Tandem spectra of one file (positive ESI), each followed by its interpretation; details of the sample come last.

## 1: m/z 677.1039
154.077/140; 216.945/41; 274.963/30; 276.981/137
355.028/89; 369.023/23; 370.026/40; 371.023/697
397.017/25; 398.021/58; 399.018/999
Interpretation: No confident match or formula. Retention 3.8 min.

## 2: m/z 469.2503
113.059/118 C6H9O2+; 129.052/32 C4H10NaO3+; 255.169/11; 277.151/57 C13H22N2NaO3+
339.188/9; 381.235/56 C18H34N2NaO5+ (loss of C3H4O3); 383.214/442 C17H32N2NaO6+ (loss of C4H6O2); 425.261/23 C20H38N2NaO6+ (loss of CO2)
469.250/999 C21H38N2NaO8+ precursor
Interpretation: Likely formula C21H38N2O8 ([M+Na]+, ion C21H38N2NaO8+). Likely class: Carboxylic acids and derivatives. Retention 3.8 min.

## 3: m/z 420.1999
87.044/326 C4H7O2+; 88.047/81; 113.059/72 C6H9O2+; 135.080/36
145.064/23; 145.101/30; 173.096/165 C12H13O+; 209.117/31
235.096/999 C13H15O4+
Interpretation: Likely formula C22H26O7 ([M+NH4]+, ion C22H30NO7+). Likely class: Benzene and substituted derivatives. Retention 3.8 min.
Candidates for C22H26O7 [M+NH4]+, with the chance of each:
  CC(C)(c1ccc(OCC(O)CO)cc1)c1ccc(OCC2COC(=O)O2)cc1 (in silico): 0.21
  other: 0.79

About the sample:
Species: Homo sapiens
Mass spectrometer: Q Exactive
Clinical group: no disease reported
Method: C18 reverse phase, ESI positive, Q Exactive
Material: tooth powder
Extract: methanol-water (1:1)
Data set: phase2 1000 teeth
Keywords: Teeth, Stains
Accession: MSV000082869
